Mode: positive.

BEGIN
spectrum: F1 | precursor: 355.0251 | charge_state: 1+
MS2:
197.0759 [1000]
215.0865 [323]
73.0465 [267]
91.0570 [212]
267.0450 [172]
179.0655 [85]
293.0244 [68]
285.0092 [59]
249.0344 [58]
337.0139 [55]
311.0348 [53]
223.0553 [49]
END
No annotation. tR 1.4 min. Energy setting: 35.

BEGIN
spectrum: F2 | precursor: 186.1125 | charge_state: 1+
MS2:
67.0540 [1000] C5H7+ loss of C4H9NO3
186.1123 [745] precursor
126.0911 [725] C7H12NO+ loss of C2H4O2
95.0489 [477] C6H7O+ loss of C3H9NO2
74.0598 [280] C3H8NO+ loss of C6H8O2
168.1016 [196] C9H14NO2+ loss of H2O
44.0493 [176] C2H6N+ loss of C7H10O3
56.0493 [174] C3H6N+ loss of C6H10O3
71.0489 [139] C4H7O+ loss of C5H9NO2
84.0441 [82] C4H6NO+ loss of C5H10O2
86.0598 [81] C4H8NO+ loss of C5H8O2
113.0594 [78] C6H9O2+ loss of C3H7NO
41.0384 [78] C3H5+ loss of C6H11NO3
70.0649 [77] C4H8N+ loss of C5H8O3
43.0177 [77] C2H3O+ loss of C7H13NO2
57.0333 [73] C3H5O+ loss of C6H11NO2
65.0383 [73] C5H5+ loss of C4H11NO3
122.0962 [53] C8H12N+ loss of CH2O2 + H2O
END
Composition C9H16NO3+; not identified further. Confidence 1.00. tR 1.4 min. Energy setting: 35.

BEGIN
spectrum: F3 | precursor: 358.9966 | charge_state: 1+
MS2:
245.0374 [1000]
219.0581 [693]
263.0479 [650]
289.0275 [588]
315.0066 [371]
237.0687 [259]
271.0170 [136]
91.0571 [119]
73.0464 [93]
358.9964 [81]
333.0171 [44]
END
Unknown. tR 1.4 min. Energy setting: 35.

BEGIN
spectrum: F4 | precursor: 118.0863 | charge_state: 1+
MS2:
72.0805 [1000] C4H10N+ loss of CH2O2
55.0540 [357] C4H7+ loss of CH5NO2
57.0571 [47]
END
Composition C5H12NO2+; not identified further. Class: Carboxylic acids and derivatives. Confidence 1.00. tR 1.4 min. Energy setting: 35.

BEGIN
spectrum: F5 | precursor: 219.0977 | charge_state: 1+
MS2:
84.0441 [1000] C4H6NO+ loss of C4H9NO4
90.0546 [454] C3H8NO2+ loss of C5H7NO3
44.0493 [436] C2H6N+ loss of C6H9NO5
130.0494 [107] C5H8NO3+ loss of C3H7NO2
156.0650 [85] C7H10NO3+ loss of CH5NO2
56.0492 [59] C3H6N+ loss of C5H9NO5
95.0488 [51]
END
Level 2: Gamma-Glutamylalanine | C8H14N2O5 | [M+H]+ | CC(NC(=O)CCC(N)C(=O)O)C(=O)O. Belongs to Carboxylic acids and derivatives. tR 1.4 min. Energy setting: 35.

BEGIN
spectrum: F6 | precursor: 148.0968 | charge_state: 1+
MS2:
74.0233 [1000] C2H4NO2+ loss of C4H10O
78.9967 [59]
97.0072 [56]
END
Composition C6H14NO3+; not identified further. Class: Carboxylic acids and derivatives. Confidence 1.00. tR 1.5 min. Energy setting: 35.

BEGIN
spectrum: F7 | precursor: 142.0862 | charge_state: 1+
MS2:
96.0804 [1000] C6H10N+ loss of CH2O2
79.0539 [836] C6H7+ loss of CH5NO2
44.0493 [573] C2H6N+ loss of C5H6O2
142.0858 [475] precursor
56.9420 [398]
72.9368 [292]
80.9447 [241]
82.9415 [193]
118.9625 [192]
116.9657 [184]
113.9632 [137]
81.0696 [108] C6H9+ loss of CH3NO2
97.0645 [101] C6H9O+ loss of CH3NO
90.9473 [85]
98.9551 [69]
100.9521 [65]
59.9300 [64]
69.0695 [62] C5H9+ loss of C2H3NO2
END
Composition C7H12NO2+; not identified further. Class: Carboxylic acids and derivatives. Confidence 0.99. tR 1.5 min. Energy setting: 35.
Structure candidates for C7H11NO2 [M+H]+, most likely first: 18% Icofungipen, C=C1CC(N)C(C(=O)O)C1; 6% Hypoglycin A, C=C1CC1CC(N)C(=O)O; 76% other

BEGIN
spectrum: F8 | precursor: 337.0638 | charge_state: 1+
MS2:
169.0355 [1000] C5H5N4O3+ loss of C5H4N4O3
141.0406 [95] C4H5N4O2+ loss of C6H4N4O4
197.0762 [50]
END
Composition C10H9N8O6+; not identified further. Confidence 0.96. tR 1.5 min. Energy setting: 35.

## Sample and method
Species: Homo sapiens
Mass spectrometer: Thermo Orbitrap Fusion Lumos Tribrid
Method: reversed-phase positive
Material: bone marrow serum
Treatment: CD19 CAR T cell therapy
Time: day 28 after CAR T infusion
Clinical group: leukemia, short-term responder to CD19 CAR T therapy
This injection: outcome: Short term responders
Title: Immunometabolic determinants of long-term response in bone marrow of the leukemia patients receiving CD19 CAR T cell therapy
